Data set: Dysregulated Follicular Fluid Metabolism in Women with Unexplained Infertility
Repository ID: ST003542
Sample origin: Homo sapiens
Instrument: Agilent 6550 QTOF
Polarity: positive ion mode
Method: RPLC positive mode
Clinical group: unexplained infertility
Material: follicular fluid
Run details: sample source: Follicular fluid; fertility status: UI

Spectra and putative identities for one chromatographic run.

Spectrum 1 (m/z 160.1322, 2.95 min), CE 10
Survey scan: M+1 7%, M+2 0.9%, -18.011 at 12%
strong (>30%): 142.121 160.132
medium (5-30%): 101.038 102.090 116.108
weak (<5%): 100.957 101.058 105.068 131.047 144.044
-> Ion formula C8H18NO2+; adduct and structure open. Possibly formed in the source. Confidence 0.98.
Peak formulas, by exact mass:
- 101.058 = C5H9O2+ (C3H9N lost)
- 102.090 = C5H12NO+ (C3H6O lost)
- 142.121 = C8H16NO+ (H2O lost)
- 160.132 = C8H18NO2+ (precursor)

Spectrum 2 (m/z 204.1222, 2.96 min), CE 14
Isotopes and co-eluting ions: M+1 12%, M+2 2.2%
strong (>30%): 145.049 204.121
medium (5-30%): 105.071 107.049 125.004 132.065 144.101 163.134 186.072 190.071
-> Ion formula C9H18NO4+; adduct and structure open. Confidence 0.95.
Peak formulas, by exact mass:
- 107.049 = C7H7O+ (C2H11NO3 lost)
- 132.065 = C5H10NO3+ (C4H8O lost)
- 144.101 = C7H14NO2+ (C2H4O2 lost)
- 145.049 = C6H9O4+ (C3H9N lost)
- 204.121 = C9H18NO4+ (precursor)

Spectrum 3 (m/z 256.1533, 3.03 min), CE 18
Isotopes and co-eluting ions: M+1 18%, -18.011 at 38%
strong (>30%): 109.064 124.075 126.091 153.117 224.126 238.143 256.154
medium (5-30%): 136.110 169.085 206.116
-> Ion formula probably C13H22NO4+. Confidence 0.82.
Peak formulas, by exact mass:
- 109.064 = C7H9O+
- 124.075 = C7H10NO+
- 126.091 = C7H12NO+
- 136.110 = C9H14N+
- 169.085 = C9H13O3+ (C4H9NO lost)
- 206.116 = C12H16NO2+ (CH6O2 lost)
- 224.126 = C12H18NO3+ (CH4O lost)
- 238.143 = C13H20NO3+ (H2O lost)
- 256.154 = C13H22NO4+ (precursor)

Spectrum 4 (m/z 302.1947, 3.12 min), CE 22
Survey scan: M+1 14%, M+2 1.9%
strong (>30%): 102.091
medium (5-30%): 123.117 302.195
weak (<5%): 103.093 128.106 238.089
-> C15H28NO5+; most likely C15H27NO5 as [M+H]+. No structure assigned. Confidence 0.99.
Possible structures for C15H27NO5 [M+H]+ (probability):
- CC1(C)CC(OC(=O)CCC(=O)O)CC(C)(C)N1CCO, p=59%
- CC1(C)CC(O)CC(C)(C)N1CCOC(=O)CCC(=O)O, p=5%
- CCON1C(C)(C)CC(OC(=O)CCC(=O)O)CC1(C)C, p=4%
- CC(O)N1C(C)(C)CC(OC(=O)CCC(=O)O)CC1(C)C, p=3%
- none of these, p=29%
Peak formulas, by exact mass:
- 102.091 = C5H12NO+
- 123.117 = C9H15+
- 302.195 = C15H28NO5+ (precursor)

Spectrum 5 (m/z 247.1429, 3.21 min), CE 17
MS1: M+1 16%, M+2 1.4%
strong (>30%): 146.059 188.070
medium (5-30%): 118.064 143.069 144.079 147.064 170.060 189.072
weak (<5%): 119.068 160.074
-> Ion formula C14H19N2O2+; adduct and structure open. Confidence 1.00.
Peak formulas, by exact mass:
- 118.064 = C8H8N+
- 144.079 = C10H10N+
- 146.059 = C9H8NO+
- 188.070 = C11H10NO2+ (C3H9N lost)

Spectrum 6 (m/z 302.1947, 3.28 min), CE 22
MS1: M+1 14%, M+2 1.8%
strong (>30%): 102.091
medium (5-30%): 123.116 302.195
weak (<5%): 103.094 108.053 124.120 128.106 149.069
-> C15H28NO5+; most likely C15H27NO5 as [M+H]+. No structure assigned. Confidence 0.97.
Possible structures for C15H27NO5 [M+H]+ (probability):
- CC1(C)CC(OC(=O)CCC(=O)O)CC(C)(C)N1CCO, p=58%
- CC1(C)CC(O)CC(C)(C)N1CCOC(=O)CCC(=O)O, p=5%
- CCON1C(C)(C)CC(OC(=O)CCC(=O)O)CC1(C)C, p=4%
- CC(O)N1C(C)(C)CC(OC(=O)CCC(=O)O)CC1(C)C, p=3%
- none of these, p=30%
Peak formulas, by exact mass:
- 102.091 = C5H12NO+
- 123.116 = C9H15+
- 302.195 = C15H28NO5+ (precursor)

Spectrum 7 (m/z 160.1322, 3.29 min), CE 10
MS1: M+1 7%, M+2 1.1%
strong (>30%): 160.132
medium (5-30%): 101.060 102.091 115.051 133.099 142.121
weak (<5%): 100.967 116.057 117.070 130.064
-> Ion formula C8H18NO2+; adduct and structure open. Confidence 0.94.
Peak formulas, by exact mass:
- 101.060 = C5H9O2+ (C3H9N lost)
- 102.091 = C5H12NO+ (C3H6O lost)
- 142.121 = C8H16NO+ (H2O lost)
- 160.132 = C8H18NO2+ (precursor)

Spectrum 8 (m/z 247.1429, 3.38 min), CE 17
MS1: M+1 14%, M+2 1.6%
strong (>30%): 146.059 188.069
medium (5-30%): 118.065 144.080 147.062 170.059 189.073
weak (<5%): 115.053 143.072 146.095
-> Ion formula C14H19N2O2+; adduct and structure open. Confidence 1.00.
Peak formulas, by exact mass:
- 115.053 = C9H7+
- 118.065 = C8H8N+
- 144.080 = C10H10N+
- 146.059 = C9H8NO+
- 170.059 = C11H8NO+ (C3H11NO lost)
- 188.069 = C11H10NO2+ (C3H9N lost)

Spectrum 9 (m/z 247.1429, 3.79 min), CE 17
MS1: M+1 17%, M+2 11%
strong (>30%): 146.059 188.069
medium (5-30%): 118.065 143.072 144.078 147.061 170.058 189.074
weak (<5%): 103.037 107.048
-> Ion formula C14H19N2O2+; adduct and structure open. Confidence 1.00.
Peak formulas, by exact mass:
- 107.048 = C7H7O+
- 118.065 = C8H8N+
- 146.059 = C9H8NO+
- 170.058 = C11H8NO+ (C3H11NO lost)
- 188.069 = C11H10NO2+ (C3H9N lost)

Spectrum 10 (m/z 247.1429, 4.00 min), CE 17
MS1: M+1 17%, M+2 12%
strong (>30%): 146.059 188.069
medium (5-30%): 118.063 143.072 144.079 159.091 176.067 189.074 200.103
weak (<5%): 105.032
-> Ion formula C14H19N2O2+; adduct and structure open. Likely class: Carboxylic acids and derivatives. Confidence 1.00.
Peak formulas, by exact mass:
- 105.032 = C7H5O+
- 118.063 = C8H8N+
- 144.079 = C10H10N+
- 146.059 = C9H8NO+
- 159.091 = C10H11N2+ (C4H8O2 lost)
- 188.069 = C11H10NO2+ (C3H9N lost)

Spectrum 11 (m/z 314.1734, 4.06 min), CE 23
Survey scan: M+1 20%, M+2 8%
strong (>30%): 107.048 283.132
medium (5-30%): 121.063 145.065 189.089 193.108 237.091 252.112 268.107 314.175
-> Tentative: Armepavine (C19H23NO3, [M+H]+), COc1cc2c(cc1OC)C(Cc1ccc(O)cc1)N(C)CC2, or a close isomer.
Peak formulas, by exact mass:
- 107.048 = C7H7O+
- 189.089 = C12H13O2+
- 268.107 = C17H16O3+•
- 283.132 = C18H19O3+ (CH5N lost)
- 314.175 = C19H24NO3+ (precursor)

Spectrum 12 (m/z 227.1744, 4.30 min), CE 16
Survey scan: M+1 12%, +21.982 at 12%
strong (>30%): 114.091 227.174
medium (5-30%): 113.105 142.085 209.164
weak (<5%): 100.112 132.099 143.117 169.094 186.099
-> Ion formula C12H23N2O2+; adduct and structure open. Confidence 0.99.
Peak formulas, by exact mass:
- 100.112 = C6H14N+
- 114.091 = C6H12NO+
- 142.085 = C7H12NO2+ (C5H11N lost)
- 143.117 = C7H15N2O+ (C5H8O lost)
- 209.164 = C12H21N2O+ (H2O lost)
- 227.174 = C12H23N2O2+ (precursor)

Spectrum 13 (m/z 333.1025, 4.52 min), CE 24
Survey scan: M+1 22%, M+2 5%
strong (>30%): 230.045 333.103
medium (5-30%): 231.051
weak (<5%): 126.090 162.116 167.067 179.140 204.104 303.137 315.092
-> Unassigned.

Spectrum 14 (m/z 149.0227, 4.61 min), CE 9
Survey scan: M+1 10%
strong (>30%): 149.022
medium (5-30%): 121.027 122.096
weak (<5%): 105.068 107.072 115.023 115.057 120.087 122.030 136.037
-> Ion formula C8H5O3+; adduct and structure open. Likely class: Benzofurans. Confidence 0.99.
Peak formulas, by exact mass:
- 121.027 = C7H5O2+ (CO lost)
- 149.022 = C8H5O3+ (precursor)

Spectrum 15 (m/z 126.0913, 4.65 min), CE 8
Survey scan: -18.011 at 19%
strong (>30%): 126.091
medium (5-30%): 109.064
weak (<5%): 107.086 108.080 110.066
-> Ion formula C7H12NO+; adduct and structure open. Confidence 0.97.
Peak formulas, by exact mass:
- 108.080 = C7H10N+ (H2O lost)
- 109.064 = C7H9O+ (NH3 lost)
- 126.091 = C7H12NO+ (precursor)

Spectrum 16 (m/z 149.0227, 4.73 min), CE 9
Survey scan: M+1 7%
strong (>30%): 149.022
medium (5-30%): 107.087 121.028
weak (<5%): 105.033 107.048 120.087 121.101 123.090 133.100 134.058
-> Ion formula C8H5O3+; adduct and structure open. Confidence 0.98.
Peak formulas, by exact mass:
- 105.033 = C7H5O+ (CO2 lost)
- 121.028 = C7H5O2+ (CO lost)
- 149.022 = C8H5O3+ (precursor)

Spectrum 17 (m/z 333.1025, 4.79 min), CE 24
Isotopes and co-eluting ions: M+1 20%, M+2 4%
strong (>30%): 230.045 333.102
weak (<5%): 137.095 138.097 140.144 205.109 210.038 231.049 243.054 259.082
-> Not annotated.

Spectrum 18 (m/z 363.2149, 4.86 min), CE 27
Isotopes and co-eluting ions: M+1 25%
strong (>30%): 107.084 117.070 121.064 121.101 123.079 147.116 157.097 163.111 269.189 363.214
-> Hydrocortisone, CC12CCC(=O)C=C1CCC1C2C(O)CC2(C)C1CCC2(O)C(=O)CO or a close isomer (C21H30O5, [M+H]+). Confidence 0.93.
Possible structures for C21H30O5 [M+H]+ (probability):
- Hydrocortisone, CC12CCC(=O)C=C1CCC1C2C(O)CC2(C)C1CCC2(O)C(=O)CO, p=44%
- CC12CCC(=O)C=C1CCC1(O)C2CCC2(C)C1CCC2(O)C(=O)CO, p=11%
- 18-hydroxycorticosterone, CC12CCC(=O)C=C1CCC1C2C(O)CC2(CO)C(C(=O)CO)CCC12, p=8%
- CC12CCC(=O)C=C1CCC1C3CCC(O)(C(=O)CO)C3(C)CCC12O, p=8%
- none of these, p=29%
Peak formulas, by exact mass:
- 107.084 = C8H11+
- 117.070 = C9H9+
- 121.064 = C8H9O+
- 121.101 = C9H13+
- 123.079 = C8H11O+
- 147.116 = C11H15+
- 163.111 = C11H15O+
- 269.189 = C19H25O+ (C2H6O4 lost)
- 363.214 = C21H31O5+ (precursor)

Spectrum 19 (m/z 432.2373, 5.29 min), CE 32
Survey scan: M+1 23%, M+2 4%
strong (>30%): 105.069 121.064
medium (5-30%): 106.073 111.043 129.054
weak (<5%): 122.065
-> C24H34NO6+; most likely C24H30O6 as [M+NH4]+. No structure assigned. Confidence 0.99.
Peak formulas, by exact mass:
- 105.069 = C8H9+
- 111.043 = C6H7O2+
- 121.064 = C8H9O+
- 129.054 = C6H9O3+

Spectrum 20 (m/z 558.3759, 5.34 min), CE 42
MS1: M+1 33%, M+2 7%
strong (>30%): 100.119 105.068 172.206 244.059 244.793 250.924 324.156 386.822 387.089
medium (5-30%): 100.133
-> Unknown.
